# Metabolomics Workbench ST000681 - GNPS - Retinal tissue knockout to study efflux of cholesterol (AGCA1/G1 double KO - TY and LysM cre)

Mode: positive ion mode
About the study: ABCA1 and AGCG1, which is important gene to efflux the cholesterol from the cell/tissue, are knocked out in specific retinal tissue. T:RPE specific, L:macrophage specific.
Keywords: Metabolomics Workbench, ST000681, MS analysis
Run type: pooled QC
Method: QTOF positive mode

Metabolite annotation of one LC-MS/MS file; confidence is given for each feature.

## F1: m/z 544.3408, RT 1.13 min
104.1074 (2) [C5H14NO+] 124.9997 (1) 184.0733 (43) [C5H15NO4P+] 337.2768 (1) 483.2466 (5) 520.3408 (12) 525.1781 (1) 526.3298 (6) [C28H49NO6P+ (loss of H2O)] 542.3239 (18) 542.3928 (2) 544.3403 (100) [precursor]
Identity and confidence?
[M+H]+ of LPC 20:4, C28H50NO7P (rule-based lipid annotation). Double-bond position and branching are not determined.

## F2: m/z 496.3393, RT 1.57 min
60.0830 (3) 86.0971 (5) [C5H12N+] 104.1070 (18) [C5H14NO+] 124.9995 (10) [C2H6O4P+] 163.0151 (2) 166.0625 (5) [C5H13NO3P+] 184.0727 (64) [C5H15NO4P+] 184.8555 (3) 184.9605 (5) 185.1673 (3) 258.1104 (10) 313.2743 (20) [C19H37O3+] 419.2571 (10) [C21H40O6P+ (loss of C3H11NO)] 478.3293 (87) [C24H49NO6P+ (loss of H2O)] 494.7665 (9) 496.3401 (100) [precursor]
What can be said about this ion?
Lipid: LPC 16:0 (C24H50NO7P, [M+H]+). The spectrum gives chain length, not branching or attachment site.

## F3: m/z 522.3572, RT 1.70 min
86.0973 (3) [C5H12N+] 104.1072 (10) [C5H14NO+] 124.9998 (5) [C2H6O4P+] 166.0625 (1) 184.0729 (59) [C5H15NO4P+] 258.1106 (3) 339.2903 (7) [C21H39O3+] 445.2722 (3) [C23H42O6P+ (loss of C3H11NO)] 504.3451 (45) [C26H51NO6P+ (loss of H2O)] 510.3565 (3) 520.6969 (4) 522.3552 (100) [precursor]
Identity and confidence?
lysophosphatidylcholine; LPC 18:1; C26H52NO7P; [M+H]+. The chain is known only by its carbons and double bonds.

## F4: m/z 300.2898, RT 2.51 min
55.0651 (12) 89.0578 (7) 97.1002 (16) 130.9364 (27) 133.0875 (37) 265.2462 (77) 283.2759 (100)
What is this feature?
No annotation.

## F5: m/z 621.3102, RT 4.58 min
159.0779 (1) 213.1628 (1) 215.1420 (2) [C15H19O+] 223.0509 (7) [C11H12O3P+] 241.0614 (1) 241.1947 (1) 243.1741 (1) 271.2048 (5) [C19H27O+] 279.1137 (7) 297.1230 (1) 335.1768 (8) 397.0586 (2) [C17H19O7P2+] 417.1612 (1) [C19H31O6P2+] 433.1549 (2) [C19H31O7P2+] 453.1222 (11) [C21H27O7P2+] 509.1850 (36) [C25H35O7P2+] 565.2480 (26) [C29H43O7P2+ (loss of C4H8)] 566.4526 (3) 592.4724 (18) 619.3322 (1) 621.3096 (100) [precursor]
What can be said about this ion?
Likely formula C33H50O7P2 ([M+H]+, ion C33H51O7P2+).
Possible structures for C33H50O7P2 [M+H]+ (probability): CC(C)(C)c1ccc(OP2OCC3(CO2)COP(=O)(Oc2ccc(C(C)(C)C)cc2C(C)(C)C)OC3)c(C(C)(C)C)c1 0.30; CC(C)(C)c1ccc(OP2(=O)OCC3(CO2)COP(=O)(c2ccc(C(C)(C)C)cc2C(C)(C)C)OC3)c(C(C)(C)C)c1 (in silico) 0.04; other 0.66

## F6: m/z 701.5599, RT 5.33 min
184.0729 (41) [C5H15NO4P+] 621.3473 (2) 653.4424 (4) 670.4711 (2) 677.5617 (8) 679.3931 (13) 679.5648 (2) 683.5487 (1) 701.5592 (100) [precursor]
Which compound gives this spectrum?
sphingomyelin; SM 34:2;O2; C39H77N2O6P; [M+H]+. Only the total of carbons and double bonds is known.

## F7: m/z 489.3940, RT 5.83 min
131.0850 (10) [C10H11+] 137.0944 (7) 145.0997 (2) 149.0971 (8) 151.0750 (2) 163.0757 (4) [C10H11O2+] 165.0908 (8) [C10H13O2+] 177.0903 (28) [C11H13O2+] 191.1069 (2) 191.1418 (8) [C13H19O+] 205.1222 (3) 219.1404 (2) 221.1519 (3) 233.1538 (6) [C15H21O2+] 247.1709 (2) 289.2137 (3) 303.2292 (3) 317.2836 (2) 345.2805 (2) 359.2949 (3) 373.3138 (4) 383.3753 (2) 401.3757 (5) [C28H49O+ (loss of C3H4O3)] 411.3595 (4) [C29H47O+ (loss of C2H6O3)] 429.3734 (84) [C29H49O2+ (loss of C2H4O2)] 489.3946 (100) [precursor]
Annotation?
The ion is C31H53O4+.

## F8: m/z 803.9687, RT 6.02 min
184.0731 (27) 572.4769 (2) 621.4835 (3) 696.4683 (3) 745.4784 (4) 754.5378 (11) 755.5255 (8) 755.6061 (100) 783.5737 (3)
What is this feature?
Unassigned.

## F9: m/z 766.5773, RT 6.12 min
125.0000 (3) 184.0737 (100) [C5H15NO4P+] 185.0773 (21) 186.0781 (7) 625.5125 (5) 758.5714 (21) 759.5771 (24) 760.5795 (94) 766.5758 (89) [precursor]
What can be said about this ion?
Lipid: PC O-36:5 (C44H80NO7P, [M+H]+).

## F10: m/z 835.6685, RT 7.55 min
184.0729 (10) 652.6001 (11) 769.6550 (1) 776.5923 (24) [C44H84NNaO6P+ (loss of C3H9N)] 787.6700 (10) 832.9943 (1) 835.6644 (100) [precursor]
Best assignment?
Lipid SM 42:2;O2 (C47H93N2O6P, [M+Na]+); chains and positions are not fixed.

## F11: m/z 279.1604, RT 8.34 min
57.0723 (2) 121.0287 (11) [C7H5O2+] 149.0228 (100) [C8H5O3+] 149.8220 (2) 205.0851 (17) [C12H13O3+ (loss of C4H10O)] 279.1587 (13) [precursor]
What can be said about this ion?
Likely formula C16H22O4 ([M+H]+, ion C16H23O4+). Likely class: Benzene and substituted derivatives.
Possible structures for C16H22O4 [M+H]+ (probability): Octyl hydrogen phthalate, CCCCCCCCOC(=O)c1ccccc1C(=O)O 0.30; Dibutyl phthalate, CCCCOC(=O)c1ccccc1C(=O)OCCCC 0.12; Diisobutyl phthalate, CC(C)COC(=O)c1ccccc1C(=O)OCC(C)C 0.04; other 0.54

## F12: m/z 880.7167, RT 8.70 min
184.0730 (15) [C5H15NO4P+] 335.2179 (1) 551.5042 (2) [C35H67O4+] 579.5341 (7) [C37H71O4+] 589.4772 (3) [C37H66O3P+] 618.6138 (1) 703.5658 (28) 721.5906 (1) 732.5686 (1) 732.6161 (3) 761.5928 (8) 761.6569 (1) [C48H90O4P+] 763.6092 (19) [C50H84O3P+] 763.7496 (1) 764.5938 (27) [C45H83NO6P+] 845.7166 (1) 863.7015 (1) 877.9164 (1) 880.7203 (100) [precursor]
Identity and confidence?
[M+H]+ of PC O-44:4, C52H98NO7P (rule-based lipid annotation).

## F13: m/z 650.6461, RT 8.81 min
252.2678 (7) [C17H34N+] 264.2673 (45) [C18H34N+] 282.2783 (12) [C18H36NO+] 368.3878 (3) 602.6237 (6) [C41H80NO+ (loss of CH4O2)] 607.5654 (5) 614.6223 (22) [C42H80NO+ (loss of 2 H2O)] 632.6315 (100) [C42H82NO2+ (loss of H2O)] 647.5598 (9) 650.6425 (35) [precursor]
Identity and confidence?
[M+H]+ of Cer 18:1;O2/24:0, C42H83NO3 (rule-based lipid annotation). Double-bond positions are not determined.

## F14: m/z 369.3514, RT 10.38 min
81.0706 (1) [C6H9+] 88.1122 (1) 95.0860 (2) [C7H11+] 119.0869 (3) 121.1014 (3) [C9H13+] 123.1183 (3) 133.1009 (3) [C10H13+] 135.1159 (8) [C10H15+] 147.1168 (12) [C11H15+] 149.1313 (5) [C11H17+] 159.1202 (2) 161.1313 (11) [C12H17+] 163.1545 (1) 175.1476 (4) [C13H19+] 189.1639 (3) [C14H21+] 201.1637 (1) [C15H21+] 203.1786 (3) [C15H23+] 215.1785 (4) [C16H23+] 217.1956 (2) [C16H25+] 219.2136 (2) 229.1976 (3) 233.2264 (2) [C17H29+] 243.2118 (4) [C18H27+] 257.2271 (1) [C19H29+] 259.2421 (3) [C19H31+] 273.2598 (2) 287.2730 (2) [C21H35+ (loss of C6H10)] 369.3531 (100) [precursor]
What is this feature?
The ion is C27H45+.

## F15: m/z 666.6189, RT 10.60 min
135.1166 (9) [C10H15+] 147.1163 (12) [C11H15+] 149.1322 (7) [C11H17+] 161.1319 (14) [C12H17+] 175.1476 (10) [C13H19+] 179.1789 (4) [C13H23+] 189.1634 (8) [C14H21+] 203.1790 (8) [C15H23+] 205.1946 (4) [C15H25+] 215.1790 (8) [C16H23+] 217.1948 (5) [C16H25+] 219.2104 (6) [C16H27+] 229.1947 (6) [C17H25+] 233.2261 (10) [C17H29+] 243.2103 (15) [C18H27+] 247.2417 (7) [C18H31+] 257.2263 (10) [C19H29+] 259.2417 (10) [C19H31+] 273.2576 (7) [C20H33+] 287.2733 (11) [C21H35+] 368.1833 (7) 369.3515 (100) [C27H45+] 370.1568 (7) 370.1733 (5) 370.7554 (16) 370.9014 (11) 371.0640 (8) 666.6191 (22) [precursor]
What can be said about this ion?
[M+NH4]+ of CE 18:2, C45H76O2 (rule-based lipid annotation).

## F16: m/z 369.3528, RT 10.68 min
81.0709 (14) [C6H9+] 95.0859 (14) [C7H11+] 109.1013 (15) [C8H13+] 119.0855 (16) [C9H11+] 121.1012 (16) [C9H13+] 123.1168 (14) [C9H15+] 133.1011 (19) [C10H13+] 135.1166 (36) [C10H15+] 147.1163 (59) [C11H15+] 149.1322 (29) [C11H17+] 161.1320 (63) [C12H17+] 163.1480 (14) [C12H19+] 175.1477 (36) [C13H19+] 189.1637 (20) [C14H21+] 201.1639 (17) [C15H21+] 203.1795 (19) [C15H23+] 215.1794 (27) [C16H23+] 217.1950 (13) [C16H25+] 219.2108 (13) [C16H27+] 229.1952 (16) [C17H25+] 233.2265 (17) [C17H29+] 243.2111 (26) [C18H27+] 247.2424 (12) [C18H31+] 257.2266 (20) [C19H29+] 259.2426 (23) [C19H31+] 273.2582 (16) [C20H33+ (loss of C7H12)] 287.2740 (19) [C21H35+ (loss of C6H10)] 369.3521 (100) [precursor]
Which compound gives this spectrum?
The ion is C27H45+.

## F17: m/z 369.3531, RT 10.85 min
81.0710 (10) 95.0861 (10) [C7H11+] 109.1015 (11) [C8H13+] 119.0855 (14) [C9H11+] 121.1012 (14) [C9H13+] 123.1168 (12) [C9H15+] 133.1010 (16) [C10H13+] 135.1166 (30) [C10H15+] 147.1163 (50) [C11H15+] 149.1321 (25) [C11H17+] 161.1319 (55) [C12H17+] 163.1478 (12) [C12H19+] 175.1477 (30) [C13H19+] 189.1635 (17) [C14H21+] 201.1636 (14) [C15H21+] 203.1794 (17) [C15H23+] 215.1793 (23) [C16H23+] 217.1949 (11) [C16H25+] 219.2108 (12) [C16H27+] 229.1954 (14) [C17H25+] 233.2263 (16) [C17H29+] 243.2109 (23) [C18H27+] 247.2421 (10) [C18H31+] 257.2267 (18) [C19H29+] 259.2423 (20) [C19H31+] 273.2578 (14) [C20H33+ (loss of C7H12)] 287.2737 (17) [C21H35+ (loss of C6H10)] 369.3519 (100) [precursor]
Annotation?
The ion is C27H45+. Likely class: Steroids and steroid derivatives.

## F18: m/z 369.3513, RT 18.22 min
119.0862 (2) [C9H11+] 121.1007 (2) [C9H13+] 133.1008 (4) [C10H13+] 135.1161 (8) [C10H15+] 137.1305 (1) 147.1164 (18) [C11H15+] 149.1330 (5) [C11H17+] 159.1163 (2) [C12H15+] 161.1319 (12) [C12H17+] 163.1486 (1) [C12H19+] 175.1476 (5) [C13H19+] 179.1794 (2) [C13H23+] 189.1635 (4) [C14H21+] 191.1772 (1) 201.1651 (1) 203.1769 (4) 215.1789 (4) [C16H23+] 217.1941 (1) [C16H25+] 229.1954 (2) [C17H25+] 233.2268 (2) [C17H29+] 243.2092 (3) [C18H27+] 247.2408 (2) [C18H31+] 257.2232 (2) 259.2397 (4) 261.2568 (1) [C19H33+] 273.2560 (2) [C20H33+ (loss of C7H12)] 287.2749 (2) [C21H35+ (loss of C6H10)] 369.3518 (100) [precursor]
Identity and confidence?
The ion is C27H45+.
